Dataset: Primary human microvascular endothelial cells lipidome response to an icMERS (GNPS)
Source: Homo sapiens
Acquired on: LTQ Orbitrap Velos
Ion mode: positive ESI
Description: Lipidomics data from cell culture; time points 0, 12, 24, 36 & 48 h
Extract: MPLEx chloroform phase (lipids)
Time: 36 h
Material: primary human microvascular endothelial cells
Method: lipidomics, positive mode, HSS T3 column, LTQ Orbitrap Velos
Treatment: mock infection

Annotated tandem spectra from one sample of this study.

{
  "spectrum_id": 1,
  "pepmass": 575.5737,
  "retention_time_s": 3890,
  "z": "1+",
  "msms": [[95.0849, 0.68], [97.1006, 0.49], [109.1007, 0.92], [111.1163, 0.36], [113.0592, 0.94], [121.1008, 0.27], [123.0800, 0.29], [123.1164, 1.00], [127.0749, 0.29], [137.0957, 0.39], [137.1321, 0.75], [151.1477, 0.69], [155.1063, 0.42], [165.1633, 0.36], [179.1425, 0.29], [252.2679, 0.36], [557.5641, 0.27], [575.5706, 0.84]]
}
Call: Best ion formula, uncertain: C39H75O2+.

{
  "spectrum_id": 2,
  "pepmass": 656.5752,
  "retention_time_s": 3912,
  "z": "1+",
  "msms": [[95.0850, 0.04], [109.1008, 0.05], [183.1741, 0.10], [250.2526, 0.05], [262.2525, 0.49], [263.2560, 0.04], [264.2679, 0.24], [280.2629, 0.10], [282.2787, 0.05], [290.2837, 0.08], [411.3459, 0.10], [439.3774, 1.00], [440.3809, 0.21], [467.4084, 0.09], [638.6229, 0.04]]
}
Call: Assigned ions: 439.3774 C27H51O4+, 411.3459 C25H47O4+, 280.2629 C18H34NO+, 264.2679 C18H34N+, 262.2525 C18H32N+, 183.1741 C12H23O+. Ion formula C39H78NO6+; adduct and structure open. Class: Glycerolipids.

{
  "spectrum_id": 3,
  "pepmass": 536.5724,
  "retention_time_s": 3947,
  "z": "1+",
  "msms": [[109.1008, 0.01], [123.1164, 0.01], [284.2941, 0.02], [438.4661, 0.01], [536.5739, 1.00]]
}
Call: Main product ions: 438.4661 C29H60NO+, 284.2941 C18H38NO+, 123.1164 C9H15+, 109.1008 C8H13+. Ion formula C36H74NO+; adduct and structure open.
Candidates for C36H73NO [M+H]+, with the chance of each: 0.28 36-aminohexatriacontan-3-one, CCC(=O)CCCCCCCCCCCCCCCCCCCCCCCCCCCCCCCCCN; 0.08 36-aminohexatriacontan-18-one, CCCCCCCCCCCCCCCCCC(=O)CCCCCCCCCCCCCCCCCCN; 0.06 N-octadecyloctadecanamide, CCCCCCCCCCCCCCCCCCNC(=O)CCCCCCCCCCCCCCCCC; 0.04 N-octadecan-3-yloctadecanamide, CCCCCCCCCCCCCCCCCC(=O)NC(CC)CCCCCCCCCCCCCCC; 0.54 other

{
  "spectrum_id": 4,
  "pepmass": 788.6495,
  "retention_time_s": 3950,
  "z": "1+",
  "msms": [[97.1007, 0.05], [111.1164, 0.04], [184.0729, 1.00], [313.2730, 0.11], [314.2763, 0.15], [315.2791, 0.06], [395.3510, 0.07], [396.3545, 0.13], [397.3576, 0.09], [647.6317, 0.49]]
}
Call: Fragment formulas: 647.6317 C43H83O3+, 184.0729 C5H15NO4P+. Ion formula C45H91NO7P+; adduct and structure open.

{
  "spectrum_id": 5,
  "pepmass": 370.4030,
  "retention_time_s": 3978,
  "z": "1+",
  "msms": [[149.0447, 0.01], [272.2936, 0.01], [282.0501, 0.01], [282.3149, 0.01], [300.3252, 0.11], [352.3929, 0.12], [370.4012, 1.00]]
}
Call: Fragment formulas: 352.3929 C24H50N+, 300.3252 C19H42NO+, 282.3149 C19H40N+, 272.2936 C17H38NO+. C24H52NO+; most likely C24H51NO as [M+H]+. No structure assigned.

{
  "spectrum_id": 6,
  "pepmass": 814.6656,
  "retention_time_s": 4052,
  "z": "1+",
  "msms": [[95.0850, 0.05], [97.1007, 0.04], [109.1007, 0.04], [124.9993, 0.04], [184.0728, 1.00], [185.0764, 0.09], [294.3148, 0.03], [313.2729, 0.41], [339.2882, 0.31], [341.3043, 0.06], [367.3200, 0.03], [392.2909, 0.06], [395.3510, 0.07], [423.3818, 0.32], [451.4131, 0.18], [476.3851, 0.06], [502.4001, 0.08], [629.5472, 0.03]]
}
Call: Fragments: 502.4001 C28H57NO4P+, 451.4131 C29H55O3+, 423.3818 C27H51O3+, 339.2882 C21H39O3+, 313.2729 C19H37O3+, 184.0728 C5H15NO4P+. Ion formula C47H93NO7P+; adduct and structure open.

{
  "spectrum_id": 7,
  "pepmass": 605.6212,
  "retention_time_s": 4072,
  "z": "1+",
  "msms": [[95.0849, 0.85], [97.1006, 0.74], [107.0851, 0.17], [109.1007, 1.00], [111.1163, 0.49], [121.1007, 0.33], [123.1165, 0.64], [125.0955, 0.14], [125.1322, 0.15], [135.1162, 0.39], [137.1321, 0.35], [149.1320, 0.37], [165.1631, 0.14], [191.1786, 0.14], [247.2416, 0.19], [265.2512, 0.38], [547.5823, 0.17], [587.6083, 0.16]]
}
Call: Fragments: 135.1162 C10H15+, 123.1165 C9H15+, 111.1163 C8H15+, 109.1007 C8H13+, 97.1006 C7H13+, 95.0849 C7H11+. C41H81O2+; most likely C41H80O2 as [M+H]+. No structure assigned.

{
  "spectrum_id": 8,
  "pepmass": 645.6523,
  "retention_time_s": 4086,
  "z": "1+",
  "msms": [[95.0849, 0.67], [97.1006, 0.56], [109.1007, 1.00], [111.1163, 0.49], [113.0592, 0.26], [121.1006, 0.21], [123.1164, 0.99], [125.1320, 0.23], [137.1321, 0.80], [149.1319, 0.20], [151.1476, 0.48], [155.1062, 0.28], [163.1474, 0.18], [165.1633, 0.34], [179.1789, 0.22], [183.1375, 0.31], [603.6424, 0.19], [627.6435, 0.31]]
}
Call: Assigned ions: 123.1164 C9H15+, 109.1007 C8H13+. Best ion formula, uncertain: C44H85O2+.

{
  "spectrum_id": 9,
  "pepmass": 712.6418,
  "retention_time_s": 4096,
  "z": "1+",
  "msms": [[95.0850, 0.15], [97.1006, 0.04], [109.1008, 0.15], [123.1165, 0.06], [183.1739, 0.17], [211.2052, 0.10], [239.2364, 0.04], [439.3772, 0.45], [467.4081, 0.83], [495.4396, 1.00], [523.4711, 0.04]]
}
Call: Fragments: 495.4396 C31H59O4+, 467.4081 C29H55O4+, 439.3772 C27H51O4+, 183.1739 C12H23O+. [M+NH4]+ of TG 40:0, C43H82O6 (rule-based lipid annotation).

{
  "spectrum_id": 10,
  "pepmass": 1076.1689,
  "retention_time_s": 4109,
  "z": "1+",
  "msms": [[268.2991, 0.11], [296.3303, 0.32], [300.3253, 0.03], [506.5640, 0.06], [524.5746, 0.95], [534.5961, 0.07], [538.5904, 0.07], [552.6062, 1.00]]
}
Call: No confident match or formula.

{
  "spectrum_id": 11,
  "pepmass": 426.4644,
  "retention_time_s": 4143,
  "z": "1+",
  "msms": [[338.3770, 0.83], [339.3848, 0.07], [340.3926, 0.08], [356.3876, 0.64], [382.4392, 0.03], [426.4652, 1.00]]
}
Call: Fragments: 382.4392 C26H56N+, 356.3876 C23H50NO+, 340.3926 C23H50N+, 338.3770 C23H48N+. Ion formula C28H60NO+; adduct and structure open.

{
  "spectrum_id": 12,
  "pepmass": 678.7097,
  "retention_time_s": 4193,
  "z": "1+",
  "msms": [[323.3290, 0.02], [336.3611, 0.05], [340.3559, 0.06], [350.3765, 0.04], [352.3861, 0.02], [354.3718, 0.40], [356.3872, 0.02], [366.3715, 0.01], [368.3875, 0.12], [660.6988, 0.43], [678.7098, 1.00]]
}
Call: Peaks explained: 660.6988 C45H90NO+, 368.3875 C24H50NO+, 354.3718 C23H48NO+. Ion formula C45H92NO2+; adduct and structure open.

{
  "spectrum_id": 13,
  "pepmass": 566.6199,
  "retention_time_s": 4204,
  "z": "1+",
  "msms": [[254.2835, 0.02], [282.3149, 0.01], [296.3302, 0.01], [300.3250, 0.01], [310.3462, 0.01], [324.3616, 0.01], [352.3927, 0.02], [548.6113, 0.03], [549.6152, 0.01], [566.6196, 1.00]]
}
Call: Fragment formulas: 548.6113 C38H78N+, 254.2835 C17H36N+. C38H80NO+; most likely C38H79NO as [M+H]+. No structure assigned.

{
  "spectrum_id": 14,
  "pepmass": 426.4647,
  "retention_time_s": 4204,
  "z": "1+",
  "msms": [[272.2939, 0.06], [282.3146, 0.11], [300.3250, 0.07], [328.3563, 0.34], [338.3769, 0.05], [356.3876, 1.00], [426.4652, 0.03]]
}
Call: Peaks explained: 356.3876 C23H50NO+, 328.3563 C21H46NO+, 300.3250 C19H42NO+, 282.3146 C19H40N+. Ion formula C28H60NO+; adduct and structure open.

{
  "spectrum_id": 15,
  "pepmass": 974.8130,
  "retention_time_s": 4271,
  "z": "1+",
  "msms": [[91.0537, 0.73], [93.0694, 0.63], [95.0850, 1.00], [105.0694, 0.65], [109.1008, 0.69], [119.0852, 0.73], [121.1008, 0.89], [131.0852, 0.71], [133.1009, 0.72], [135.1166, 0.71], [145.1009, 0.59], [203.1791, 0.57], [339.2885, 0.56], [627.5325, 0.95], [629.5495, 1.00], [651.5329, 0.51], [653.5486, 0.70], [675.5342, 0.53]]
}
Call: Peaks explained: 629.5495 C41H73O4+, 627.5325 C41H71O4+, 121.1008 C9H13+, 119.0852 C9H11+, 95.0850 C7H11+, 91.0537 C7H7+. Level 3: TG 60:9 | C63H104O6 | [M+NH4]+.

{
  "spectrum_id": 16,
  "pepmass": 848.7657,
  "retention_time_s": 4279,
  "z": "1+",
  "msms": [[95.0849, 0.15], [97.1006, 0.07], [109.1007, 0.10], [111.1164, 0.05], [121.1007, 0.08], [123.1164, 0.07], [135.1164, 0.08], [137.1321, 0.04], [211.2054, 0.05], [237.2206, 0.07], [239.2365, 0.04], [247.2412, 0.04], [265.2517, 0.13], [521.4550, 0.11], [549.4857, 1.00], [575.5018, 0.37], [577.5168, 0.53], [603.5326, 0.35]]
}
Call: Fragments: 603.5326 C39H71O4+, 577.5168 C37H69O4+, 575.5018 C37H67O4+, 549.4857 C35H65O4+. Lipid: TG 50:2 (C53H98O6, [M+NH4]+).

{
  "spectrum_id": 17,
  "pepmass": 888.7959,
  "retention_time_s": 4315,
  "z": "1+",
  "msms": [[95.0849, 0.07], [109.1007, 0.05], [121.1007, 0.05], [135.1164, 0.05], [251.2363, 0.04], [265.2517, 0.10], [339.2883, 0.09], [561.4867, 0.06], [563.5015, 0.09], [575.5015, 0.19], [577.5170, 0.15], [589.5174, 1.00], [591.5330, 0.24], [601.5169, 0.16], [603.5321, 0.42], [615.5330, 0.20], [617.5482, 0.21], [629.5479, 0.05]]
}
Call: Main product ions: 617.5482 C40H73O4+, 615.5330 C40H71O4+, 603.5321 C39H71O4+, 591.5330 C38H71O4+, 589.5174 C38H69O4+, 575.5015 C37H67O4+. Lipid: TG 53:3 (C56H102O6, [M+NH4]+).

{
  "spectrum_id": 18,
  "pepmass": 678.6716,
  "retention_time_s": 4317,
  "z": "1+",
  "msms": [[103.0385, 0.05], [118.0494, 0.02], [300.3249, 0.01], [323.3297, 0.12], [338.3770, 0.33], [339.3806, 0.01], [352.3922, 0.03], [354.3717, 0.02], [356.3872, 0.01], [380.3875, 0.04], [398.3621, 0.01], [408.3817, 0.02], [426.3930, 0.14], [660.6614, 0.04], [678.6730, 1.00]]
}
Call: Peaks explained: 426.3930 C26H52NO3+, 338.3770 C23H48N+, 323.3297 C22H43O+. Best ion formula, uncertain: C44H88NO3+.

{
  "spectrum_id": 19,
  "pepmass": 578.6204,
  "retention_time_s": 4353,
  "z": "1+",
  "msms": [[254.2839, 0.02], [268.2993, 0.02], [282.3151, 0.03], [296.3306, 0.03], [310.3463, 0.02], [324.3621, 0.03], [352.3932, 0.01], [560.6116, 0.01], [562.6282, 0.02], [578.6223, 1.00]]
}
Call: Assigned ions: 324.3621 C22H46N+, 296.3306 C20H42N+. Best ion formula, uncertain: C39H80NO+.

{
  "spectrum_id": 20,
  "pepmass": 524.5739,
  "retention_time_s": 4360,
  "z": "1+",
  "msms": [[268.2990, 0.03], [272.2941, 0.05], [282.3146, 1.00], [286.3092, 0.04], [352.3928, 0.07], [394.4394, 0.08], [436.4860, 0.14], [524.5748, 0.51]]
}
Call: Assigned ions: 436.4860 C30H62N+, 394.4394 C27H56N+, 352.3928 C24H50N+, 282.3146 C19H40N+. C35H74NO+; most likely C35H74NO as [M]+. No structure assigned.

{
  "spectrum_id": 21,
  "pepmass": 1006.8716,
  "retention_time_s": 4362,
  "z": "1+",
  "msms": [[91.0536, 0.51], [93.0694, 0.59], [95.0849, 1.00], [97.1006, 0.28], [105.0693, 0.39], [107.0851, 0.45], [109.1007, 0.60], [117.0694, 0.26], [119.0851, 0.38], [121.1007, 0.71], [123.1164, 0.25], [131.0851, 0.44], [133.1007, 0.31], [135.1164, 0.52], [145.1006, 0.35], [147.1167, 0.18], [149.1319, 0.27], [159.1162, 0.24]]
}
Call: Assigned ions: 121.1007 C9H13+, 95.0849 C7H11+. Best ion formula, uncertain: C65H116NO6+.

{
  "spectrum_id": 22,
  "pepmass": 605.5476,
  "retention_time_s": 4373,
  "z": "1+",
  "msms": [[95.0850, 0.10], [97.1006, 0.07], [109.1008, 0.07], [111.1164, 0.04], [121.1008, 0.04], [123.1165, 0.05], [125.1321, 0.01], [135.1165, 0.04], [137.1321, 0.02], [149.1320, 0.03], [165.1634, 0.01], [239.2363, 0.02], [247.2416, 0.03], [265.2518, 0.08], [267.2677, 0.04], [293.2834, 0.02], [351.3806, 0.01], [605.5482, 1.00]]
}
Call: Ion formula C39H73O4+; adduct and structure open.

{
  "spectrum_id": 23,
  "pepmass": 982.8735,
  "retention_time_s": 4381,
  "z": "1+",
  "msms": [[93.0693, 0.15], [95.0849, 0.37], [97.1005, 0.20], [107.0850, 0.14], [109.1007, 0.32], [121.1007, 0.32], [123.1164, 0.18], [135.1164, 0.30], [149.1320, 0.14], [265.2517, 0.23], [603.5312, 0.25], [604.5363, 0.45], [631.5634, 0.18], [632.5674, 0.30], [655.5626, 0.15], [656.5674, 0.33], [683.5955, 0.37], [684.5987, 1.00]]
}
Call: Peaks explained: 683.5955 C45H79O4+, 121.1007 C9H13+, 95.0849 C7H11+. Level 3: TG 60:5 | C63H112O6 | [M+NH4]+.

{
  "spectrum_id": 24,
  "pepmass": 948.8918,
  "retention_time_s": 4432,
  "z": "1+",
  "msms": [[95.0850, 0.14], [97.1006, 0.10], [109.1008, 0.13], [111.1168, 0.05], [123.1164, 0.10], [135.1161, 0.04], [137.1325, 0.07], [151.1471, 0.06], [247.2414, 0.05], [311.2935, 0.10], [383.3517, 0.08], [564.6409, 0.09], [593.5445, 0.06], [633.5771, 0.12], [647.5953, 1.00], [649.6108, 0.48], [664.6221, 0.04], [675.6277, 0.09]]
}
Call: C60H118NO6+; most likely C60H114O6 as [M+NH4]+. No structure assigned. Class: Glycerolipids.

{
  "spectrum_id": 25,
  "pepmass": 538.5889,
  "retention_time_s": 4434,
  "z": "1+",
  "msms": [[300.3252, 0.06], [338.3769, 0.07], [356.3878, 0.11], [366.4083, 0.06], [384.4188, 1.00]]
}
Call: Assigned ions: 384.4188 C25H54NO+, 356.3878 C23H50NO+. C36H76NO+; most likely C36H75NO as [M+H]+. No structure assigned.

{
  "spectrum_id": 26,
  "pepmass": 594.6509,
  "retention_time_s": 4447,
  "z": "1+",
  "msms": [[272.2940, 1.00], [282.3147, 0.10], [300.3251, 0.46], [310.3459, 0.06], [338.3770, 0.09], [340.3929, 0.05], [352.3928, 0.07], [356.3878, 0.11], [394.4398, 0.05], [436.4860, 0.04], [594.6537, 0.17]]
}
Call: Peaks explained: 300.3251 C19H42NO+, 272.2940 C17H38NO+. Ion formula C40H84NO+; adduct and structure open.

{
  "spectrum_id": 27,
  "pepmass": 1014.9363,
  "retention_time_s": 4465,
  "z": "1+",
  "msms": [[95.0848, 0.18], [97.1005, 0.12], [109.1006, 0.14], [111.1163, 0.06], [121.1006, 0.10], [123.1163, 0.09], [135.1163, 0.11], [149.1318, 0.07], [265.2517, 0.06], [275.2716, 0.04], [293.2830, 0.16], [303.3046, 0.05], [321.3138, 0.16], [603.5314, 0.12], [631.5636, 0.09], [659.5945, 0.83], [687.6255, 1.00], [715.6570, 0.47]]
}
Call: Main product ions: 715.6570 C47H87O4+, 687.6255 C45H83O4+, 659.5945 C43H79O4+, 321.3138 C22H41O+, 293.2830 C20H37O+, 95.0848 C7H11+. triacylglycerol; TG 62:3; C65H120O6; [M+NH4]+.

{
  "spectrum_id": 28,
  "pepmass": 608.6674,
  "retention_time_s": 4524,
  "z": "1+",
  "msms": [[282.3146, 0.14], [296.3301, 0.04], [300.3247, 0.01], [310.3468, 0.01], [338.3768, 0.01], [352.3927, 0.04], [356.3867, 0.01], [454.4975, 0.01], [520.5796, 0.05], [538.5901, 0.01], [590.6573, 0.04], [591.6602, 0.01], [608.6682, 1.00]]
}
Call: Fragment formulas: 520.5796 C36H74N+, 352.3927 C24H50N+, 296.3301 C20H42N+, 282.3146 C19H40N+. Ion formula C41H86NO+; adduct and structure open.

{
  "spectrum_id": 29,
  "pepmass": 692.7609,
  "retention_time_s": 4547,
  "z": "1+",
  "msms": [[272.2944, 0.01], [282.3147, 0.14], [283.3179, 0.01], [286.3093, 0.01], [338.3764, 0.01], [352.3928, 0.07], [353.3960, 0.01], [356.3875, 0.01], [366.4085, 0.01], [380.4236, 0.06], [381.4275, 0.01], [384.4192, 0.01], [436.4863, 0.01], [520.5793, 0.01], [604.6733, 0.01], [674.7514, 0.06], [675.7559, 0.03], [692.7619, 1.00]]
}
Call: Fragments: 352.3928 C24H50N+, 282.3147 C19H40N+. Ion C47H98NO+; neutral C47H97NO, RDBE 0; structure open.

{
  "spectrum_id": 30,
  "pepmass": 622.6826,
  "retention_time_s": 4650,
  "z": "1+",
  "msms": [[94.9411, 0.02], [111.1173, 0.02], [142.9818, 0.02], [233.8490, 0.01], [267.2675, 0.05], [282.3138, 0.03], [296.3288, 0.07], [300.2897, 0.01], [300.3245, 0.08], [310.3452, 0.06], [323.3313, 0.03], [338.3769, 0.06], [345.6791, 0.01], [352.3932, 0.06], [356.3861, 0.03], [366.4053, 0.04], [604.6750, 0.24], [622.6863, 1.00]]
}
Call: Main product ions: 604.6750 C42H86N+, 352.3932 C24H50N+, 300.3245 C19H42NO+, 296.3288 C20H42N+. Ion C42H88NO+; neutral C42H87NO, RDBE 0; structure open.
